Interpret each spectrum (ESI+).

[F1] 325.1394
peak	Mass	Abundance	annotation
1	261.1221	9
2	262.1078	10	C14H16NO4+ (loss of CH5NO2)
3	279.0971	8
4	279.1340	13	C14H19N2O4+ (loss of CH2O2)
5	280.1169	9
6	289.1179	20
7	307.0910	18
8	307.1292	44	C15H19N2O5+ (loss of H2O)
9	308.1113	22
10	325.1398	100	C15H21N2O6+ precursor
-> The ion is C15H21N2O6+. Confidence 0.99. tR 2.0 min.

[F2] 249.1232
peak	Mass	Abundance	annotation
1	127.0756	5	C7H11O2+ (loss of C6H6N2O)
2	189.0656	2	C10H9N2O2+ (loss of C3H8O)
3	203.1181	4	C12H15N2O+ (loss of CH2O2)
4	205.1341	3	C12H17N2O+ (loss of CO2)
5	231.0411	4
6	231.0795	4
7	231.1138	16	C13H15N2O2+ (loss of H2O)
8	231.1501	4
9	232.1331	2
10	249.1236	100	C13H17N2O3+ precursor
-> The ion is C13H17N2O3+. Confidence 0.99. tR 2.0 min.

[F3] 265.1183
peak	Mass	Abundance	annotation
1	179.0820	4	C9H11N2O2+ (loss of C4H6O2)
2	219.1159	7
3	220.0969	5	C12H14NO3+ (loss of CH3NO)
4	229.0981	6	C13H13N2O2+ (loss of 2 H2O)
5	237.1239	4	C12H17N2O3+ (loss of CO)
6	247.0709	4
7	247.1090	23	C13H15N2O3+ (loss of H2O)
8	247.1471	6
9	248.0917	7
10	265.1198	100	C13H17N2O4+ precursor
-> The ion is C13H17N2O4+. Confidence 0.99. tR 2.0 min.

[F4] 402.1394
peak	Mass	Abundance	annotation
1	275.0922	33	C15H15O5+ (loss of C2H9NO5)
2	303.0872	44	C16H15O6+ (loss of CH9NO4)
3	321.0984	65	C16H17O7+ (loss of CH7NO3)
4	331.0821	28	C17H15O7+ (loss of H9NO3)
5	331.1182	22
6	339.1087	36	C16H19O8+ (loss of CH5NO2)
7	349.0930	63	C17H17O8+ (loss of 2 H2O + NH3)
8	367.1043	100	C17H19O9+ (loss of H2O + NH3)
9	367.1417	24
10	385.1118	38
-> C17H24NO10+; most likely C17H20O10 as [M+NH4]+. No structure assigned. Confidence 0.97. tR 2.0 min.

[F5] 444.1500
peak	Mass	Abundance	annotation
1	154.0864	100	C8H12NO2+
2	172.0972	64	C8H14NO3+
3	189.1235	28
4	345.0969	33
5	359.2290	26
6	363.1084	45	C18H19O8+ (loss of CH7NO3)
7	381.1192	29	C18H21O9+ (loss of CH5NO2)
8	391.1017	38
9	409.1147	54	C19H21O10+ (loss of H2O + NH3)
10	427.1252	29	C19H23O11+ (loss of NH3)
-> The ion is C19H26NO11+. Confidence 1.00. tR 2.0 min.

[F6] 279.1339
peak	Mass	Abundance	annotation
1	145.1013	3
2	147.0918	4	C9H11N2+ (loss of C5H8O4)
3	149.0237	8	C8H5O3+ (loss of C6H14N2O)
4	233.1325	5
5	234.1128	3	C13H16NO3+ (loss of CH3NO)
6	243.1125	3
7	261.0874	6
8	261.1238	18	C14H17N2O3+ (loss of H2O)
9	262.1084	4	C14H16NO4+ (loss of NH3)
10	279.1353	100	C14H19N2O4+ precursor
-> The ion is C14H19N2O4+. Confidence 0.94. tR 2.0 min.

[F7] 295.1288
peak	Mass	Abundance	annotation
1	161.0961	6
2	189.0906	6
3	232.0970	7	C13H14NO3+ (loss of CH5NO2)
4	233.1295	9	C13H17N2O2+ (loss of CH2O3)
5	249.1232	9
6	259.1077	7	C14H15N2O3+ (loss of 2 H2O)
7	277.0814	7
8	277.1187	36	C14H17N2O4+ (loss of H2O)
9	278.1039	8	C14H16NO5+ (loss of NH3)
10	295.1296	100	C14H19N2O5+ precursor
-> The ion is C14H19N2O5+. Confidence 1.00. tR 2.0 min.

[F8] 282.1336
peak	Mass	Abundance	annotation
1	149.0962	9	C10H13O+ (loss of C4H7NO4)
2	151.0754	10	C9H11O2+ (loss of C5H9NO3)
3	160.0758	4	C10H10NO+ (loss of C4H10O4)
4	178.0863	16	C10H12NO2+ (loss of C4H8O3)
5	191.1068	6	C12H15O2+ (loss of C2H5NO3)
6	194.1177	12	C11H16NO2+ (loss of C3H4O3)
7	224.0918	15	C11H14NO4+ (loss of C3H6O)
8	236.1281	32	C13H18NO3+ (loss of CH2O2)
9	240.1231	7	C12H18NO4+ (loss of C2H2O)
10	282.1339	100	C14H20NO5+ precursor
-> C14H20NO5+; most likely C14H19NO5 as [M+H]+. No structure assigned. Likely class: Carboxylic acids and derivatives. Confidence 0.96. tR 2.0 min.
Ranked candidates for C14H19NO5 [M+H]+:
CC(=O)C=CC=C(C)C1CNC(C(=O)O)C1CC(=O)O (in silico) 22%
none of these 78%

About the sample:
Source given for the study: environmental samples
MS platform: Q Exactive
Preparation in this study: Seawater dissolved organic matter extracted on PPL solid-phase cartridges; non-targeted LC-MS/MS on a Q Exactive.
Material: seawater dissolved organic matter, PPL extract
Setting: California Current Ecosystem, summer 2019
Extract: PPL solid-phase extraction
Data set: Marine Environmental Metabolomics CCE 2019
